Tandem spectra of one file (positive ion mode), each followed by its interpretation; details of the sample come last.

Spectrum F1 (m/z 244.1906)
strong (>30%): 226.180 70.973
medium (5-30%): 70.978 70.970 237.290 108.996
Ion formula C13H26NO3+; adduct and structure open. Estimated probability 0.92. Observed at 95 s.
Assigned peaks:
  226.180: C13H24NO2+ loss of H2O

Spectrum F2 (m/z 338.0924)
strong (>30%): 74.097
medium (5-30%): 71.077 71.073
Not annotated. Observed at 99 s.

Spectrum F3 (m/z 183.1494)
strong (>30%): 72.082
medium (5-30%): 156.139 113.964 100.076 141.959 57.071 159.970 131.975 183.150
Ion C10H19N2O+, likely [M+H]+ of C10H18N2O; structure open. Estimated probability 0.96. Observed at 114 s.
Assigned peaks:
  57.071: C4H9+
  72.082: C4H10N+
  100.076: C5H10NO+ loss of C5H9N
  156.139: C9H18NO+ loss of HCN
  183.150: C10H19N2O+ precursor

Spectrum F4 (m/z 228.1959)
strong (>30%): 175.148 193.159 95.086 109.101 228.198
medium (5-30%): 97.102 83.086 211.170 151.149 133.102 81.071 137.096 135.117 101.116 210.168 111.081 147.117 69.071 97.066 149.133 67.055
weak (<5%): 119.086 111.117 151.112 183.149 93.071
Ion formula C13H26NO2+; adduct and structure open. Estimated probability 1.00. Observed at 115 s.
Assigned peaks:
  67.055: C5H7+
  69.071: C5H9+
  81.071: C6H9+
  83.086: C6H11+
  93.071: C7H9+
  95.086: C7H11+
  97.066: C6H9O+
  97.102: C7H13+
  109.101: C8H13+
  111.081: C7H11O+
  111.117: C8H15+
  119.086: C9H11+
  133.102: C10H13+ loss of C3H13NO2
  135.117: C10H15+ loss of C3H11NO2
  147.117: C11H15+ loss of C2H11NO2
  149.133: C11H17+ loss of C2H9NO2
  151.112: C10H15O+ loss of C3H11NO
  151.149: C11H19+ loss of C2H7NO2
  175.148: C13H19+ loss of 2 H2O + NH3
  193.159: C13H21O+ loss of H2O + NH3
  211.170: C13H23O2+ loss of NH3
  228.198: C13H26NO2+ precursor

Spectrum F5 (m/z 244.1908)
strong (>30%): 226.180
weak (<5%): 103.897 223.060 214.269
Ion formula C13H26NO3+; adduct and structure open. Estimated probability 0.95. Observed at 115 s.
Assigned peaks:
  226.180: C13H24NO2+ loss of H2O

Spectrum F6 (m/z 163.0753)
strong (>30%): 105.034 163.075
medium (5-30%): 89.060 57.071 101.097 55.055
Ion formula C10H11O2+; adduct and structure open. Estimated probability 1.00. Observed at 124 s.
Assigned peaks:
  55.055: C4H7+
  105.034: C7H5O+ loss of C3H6O
  163.075: C10H11O2+ precursor

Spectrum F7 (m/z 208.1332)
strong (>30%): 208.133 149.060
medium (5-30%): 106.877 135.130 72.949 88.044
Ion formula C12H18NO2+; adduct and structure open. Estimated probability 0.93. Observed at 269 s.
Assigned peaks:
  149.060: C9H9O2+ loss of C3H9N
  208.133: C12H18NO2+ precursor

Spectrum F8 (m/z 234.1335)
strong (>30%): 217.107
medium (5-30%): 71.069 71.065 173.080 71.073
Ion formula C10H20NO5+; adduct and structure open. Estimated probability 1.00. Observed at 296 s.
Structure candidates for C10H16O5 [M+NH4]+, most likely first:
  Lactone G (AA-DEG), O=C1CCCCC(=O)OCCOCCO1: 7%
  CC1OC2OC(C)C3OC(C)OC3C2O1: 4%
  6-(2-ethenoxyethoxy)-6-oxohexanoic acid, C=COCCOC(=O)CCCCC(=O)O: 4%
  CC1OCC(C2CC3OC(C)OC3O2)O1: 3%
  not listed: 82%
Assigned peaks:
  173.080: C8H13O4+ loss of C2H7NO
  217.107: C10H17O5+ loss of NH3

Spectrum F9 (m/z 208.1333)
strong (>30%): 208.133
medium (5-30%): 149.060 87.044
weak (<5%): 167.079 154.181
Ion formula C12H18NO2+; adduct and structure open. Estimated probability 0.95. Observed at 306 s.
Assigned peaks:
  87.044: C4H7O2+
  149.060: C9H9O2+ loss of C3H9N
  208.133: C12H18NO2+ precursor

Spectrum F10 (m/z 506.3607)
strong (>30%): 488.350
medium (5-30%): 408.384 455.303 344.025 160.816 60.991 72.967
Tentative composition C26H53NO6P+. Estimated probability 0.76. Observed at 336 s.
Structure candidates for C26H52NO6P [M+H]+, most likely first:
  C=CCCCCCCCCCCCCCCCCCCCCC(=O)NCC(O)COP(=O)(O)O: 11%
  not listed: 89%
Assigned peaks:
  60.991: CHO3+
  408.384: C26H50NO2+ loss of H3PO4
  488.350: C26H51NO5P+ loss of H2O

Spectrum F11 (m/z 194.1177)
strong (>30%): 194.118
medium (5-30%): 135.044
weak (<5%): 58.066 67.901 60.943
Ion C11H16NO2+, likely [M+H]+ of C11H15NO2; structure open. Estimated probability 0.92. Observed at 404 s.
Structure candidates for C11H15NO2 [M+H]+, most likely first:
  1,3-Benzodioxolylbutanamine, CCC(N)Cc1ccc2c(c1)OCO2: 9%
  CNC(C)Cc1cccc(C(=O)O)c1 (in silico): 7%
  not listed: 84%
Assigned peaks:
  58.066: C3H8N+
  135.044: C8H7O2+ loss of C3H9N
  194.118: C11H16NO2+ precursor

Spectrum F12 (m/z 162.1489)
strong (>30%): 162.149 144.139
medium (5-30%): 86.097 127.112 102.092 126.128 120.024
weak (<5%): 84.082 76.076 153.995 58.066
Ion formula C8H20NO2+; adduct and structure open. Estimated probability 0.99. Observed at 441 s.
Assigned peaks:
  58.066: C3H8N+
  76.076: C3H10NO+ loss of C5H10O
  84.082: C5H10N+ loss of C3H10O2
  86.097: C5H12N+ loss of C3H8O2
  102.092: C5H12NO+ loss of C3H8O
  126.128: C8H16N+ loss of 2 H2O
  127.112: C8H15O+ loss of H2O + NH3
  144.139: C8H18NO+ loss of H2O
  162.149: C8H20NO2+ precursor

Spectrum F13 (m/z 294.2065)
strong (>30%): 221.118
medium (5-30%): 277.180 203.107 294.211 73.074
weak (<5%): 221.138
Ion formula C17H28NO3+; adduct and structure open. Estimated probability 0.98. Observed at 471 s.
Assigned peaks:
  221.118: C13H17O3+ loss of C4H11N
  277.180: C17H25O3+ loss of NH3

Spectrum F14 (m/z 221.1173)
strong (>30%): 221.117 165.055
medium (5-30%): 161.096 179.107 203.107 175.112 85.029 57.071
Ion formula C13H17O3+; adduct and structure open. Estimated probability 1.00. Observed at 476 s.
Assigned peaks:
  57.071: C4H9+
  85.029: C4H5O2+
  161.096: C11H13O+ loss of C2H4O2
  165.055: C9H9O3+ loss of C4H8
  175.112: C12H15O+ loss of CH2O2
  179.107: C11H15O2+ loss of C2H2O
  203.107: C13H15O2+ loss of H2O
  221.117: C13H17O3+ precursor

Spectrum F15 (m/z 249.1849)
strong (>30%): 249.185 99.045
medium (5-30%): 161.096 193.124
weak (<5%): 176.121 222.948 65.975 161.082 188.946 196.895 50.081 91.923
Ion formula C16H25O2+; adduct and structure open. Estimated probability 0.97. Observed at 483 s.
Assigned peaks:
  99.045: C5H7O2+
  161.096: C11H13O+ loss of C5H12O
  193.124: C12H17O2+ loss of C4H8
  249.185: C16H25O2+ precursor

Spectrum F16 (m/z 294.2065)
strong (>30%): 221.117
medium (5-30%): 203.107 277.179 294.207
Ion formula C17H28NO3+; adduct and structure open. Estimated probability 0.99. Observed at 502 s.
Assigned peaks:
  221.117: C13H17O3+ loss of C4H11N
  277.179: C17H25O3+ loss of NH3
  294.207: C17H28NO3+ precursor

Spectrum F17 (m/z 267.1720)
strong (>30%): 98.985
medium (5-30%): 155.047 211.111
[M+H]+ of C12H27O4P: Tributyl phosphate, CCCCOP(=O)(OCCCC)OCCCC. Estimated probability 0.92. Observed at 536 s.
Structure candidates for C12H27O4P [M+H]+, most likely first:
  Tributyl phosphate, CCCCOP(=O)(OCCCC)OCCCC: 92%
  not listed: 8%
Assigned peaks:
  98.985: H4O4P+
  155.047: C4H12O4P+
  211.111: C8H20O4P+ (piece *OP(=O)(OCCCC)OCCCC)

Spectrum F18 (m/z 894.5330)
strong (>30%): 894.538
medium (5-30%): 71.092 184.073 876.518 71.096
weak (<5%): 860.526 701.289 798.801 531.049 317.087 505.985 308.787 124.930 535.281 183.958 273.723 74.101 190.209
No annotation. Observed at 563 s.

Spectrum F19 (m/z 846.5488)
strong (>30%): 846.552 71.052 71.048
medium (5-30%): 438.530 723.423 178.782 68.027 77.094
No confident match or formula. Observed at 571 s.

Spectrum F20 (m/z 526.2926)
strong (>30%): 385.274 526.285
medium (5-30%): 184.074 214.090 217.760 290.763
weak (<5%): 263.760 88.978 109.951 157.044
The ion is best explained as C27H45NO7P+. Observed at 583 s.
Assigned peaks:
  184.074: C5H15NO4P+
  385.274: C25H37O3+

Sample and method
Organism: Mus musculus
Instrument: Q Exactive
Study design: LC-MS/MS data from mouse whole brain lipid extracts and lipid standard mixes were acquired to support FDR-controlled metabolite annotation for imaging mass spectrometry. The runs differ mainly in collision energy and sample type (brain extract vs standard mix).
Extract: chloroform lipid extract, 3x diluted
Genotype: wild type
Material: whole brain
Data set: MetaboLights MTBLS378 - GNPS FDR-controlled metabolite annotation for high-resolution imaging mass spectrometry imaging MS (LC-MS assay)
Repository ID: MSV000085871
